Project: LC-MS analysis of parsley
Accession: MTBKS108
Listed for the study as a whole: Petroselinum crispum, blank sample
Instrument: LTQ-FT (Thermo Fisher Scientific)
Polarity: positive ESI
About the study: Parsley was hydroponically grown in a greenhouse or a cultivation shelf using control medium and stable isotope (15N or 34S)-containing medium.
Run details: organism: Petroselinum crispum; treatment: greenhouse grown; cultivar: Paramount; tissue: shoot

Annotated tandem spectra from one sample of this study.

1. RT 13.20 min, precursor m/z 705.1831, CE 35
strong (>30%): 543.2369 [C30H36FO8+]
medium (5-30%): 363.1292 381.1453 525.1432 533.4110
Annotation: Ion C31H36F3O13S+; neutral C31H35F3O13S, RDBE 13; structure open.

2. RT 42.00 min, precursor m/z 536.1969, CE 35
strong (>30%): 518.1862 [C22H32NO13+] 519.1938 [C22H33NO13+•]
medium (5-30%): 500.2246
Annotation: Level 4: C22H34NO14+.

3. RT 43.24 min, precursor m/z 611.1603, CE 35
strong (>30%): 317.0951 [C24H13O+]
medium (5-30%): 479.1620
Annotation: Ion formula C27H31O16+; adduct and structure open. Estimated probability 0.91.

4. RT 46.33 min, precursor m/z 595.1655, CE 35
strong (>30%): 301.0389 [C8H13O12+] 463.0411
Annotation: Ion formula C27H31O15+; adduct and structure open. Estimated probability 0.91.

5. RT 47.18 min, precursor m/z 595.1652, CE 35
strong (>30%): 301.0721 [C16H13O6+] 463.0688
Annotation: Ion formula C27H31O15+; adduct and structure open. Estimated probability 0.94.

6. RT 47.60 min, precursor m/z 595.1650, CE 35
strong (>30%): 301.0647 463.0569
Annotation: Ion formula C27H31O15+; adduct and structure open. Estimated probability 0.92.
Possible structures (probability): Peonidin 3-O-sambubioside, COc1cc(-c2[o+]c3cc(O)cc(O)c3cc2OC2OC(CO)C(O)C(O)C2OC2OCC(O)C(O)C2O)ccc1O as [M]+, p=6%; COc1cc(O)c2c(=O)c(OC3OCC(OC4OC(CO)C(O)C(O)C4O)C(O)C3O)c(-c3ccc(O)cc3)oc2c1 as [M+H]+, p=5%; COc1cc(-c2[o+]c3cc(O)cc(O)c3cc2OC2OC(CO)C(OC3OC(CO)C(O)C3O)C(O)C2O)ccc1O as [M]+, p=4%; COc1cc(-c2cc(=O)c3c(O)cc(OC4OC(CO)C(O)C(O)C4OC4OC(CO)C(O)C4O)cc3o2)ccc1O as [M+H]+, p=4%; COc1ccc(-c2cc(=O)c3c(O)cc(OC4OC(CO)C(OC5OCC(O)C(O)C5O)C(O)C4O)cc3o2)cc1O as [M+H]+, p=3%; other, p=78%

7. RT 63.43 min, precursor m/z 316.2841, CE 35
strong (>30%): 280.2634 [C18H34NO+] 298.2744 [C18H36NO2+]
medium (5-30%): 262.2582
weak (<5%): 263.2862
Annotation: Ion formula C18H38NO3+; adduct and structure open. Estimated probability 0.96.
Possible structures for C18H37NO3 [M+H]+ (probability): Prosopine, CC(O)CCCCCCCCCCC1CCC(O)C(CO)N1, p=30%; other, p=70%

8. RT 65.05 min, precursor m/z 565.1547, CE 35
strong (>30%): 271.1106 [C20H15O+] 433.1298 [C25H21O7+]
Annotation: Best formula C26H28O14 as [M+H]+; not identified further.

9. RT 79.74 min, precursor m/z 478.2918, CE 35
strong (>30%): 337.2733 [C21H37O3+] 460.1511
Annotation: Fragments are those of a lysophosphatidylethanolamine. Mass fits LPE 18:2, C23H44NO7P, as [M+H]+.

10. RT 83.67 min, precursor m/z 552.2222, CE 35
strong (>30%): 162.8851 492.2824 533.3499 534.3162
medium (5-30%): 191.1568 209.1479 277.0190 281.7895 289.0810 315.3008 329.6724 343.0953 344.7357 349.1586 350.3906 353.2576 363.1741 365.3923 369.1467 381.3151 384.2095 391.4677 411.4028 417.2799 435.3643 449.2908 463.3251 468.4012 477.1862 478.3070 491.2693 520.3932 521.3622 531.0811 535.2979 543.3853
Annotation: Unassigned.

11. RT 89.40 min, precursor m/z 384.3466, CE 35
strong (>30%): 338.3423 [C22H44NO+] 366.2068
medium (5-30%): 367.1017
weak (<5%): 324.4034 343.0539
Annotation: Ion formula C23H46NO3+; adduct and structure open. Estimated probability 0.93.

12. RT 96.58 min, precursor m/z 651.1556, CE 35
strong (>30%): 271.0965 [C16H15O4+] 519.1846 [C26H31O11+]
medium (5-30%): 565.1480
weak (<5%): 433.1299 [C25H21O7+]
Annotation: Level 4: C29H30O17 | [M+H]+.
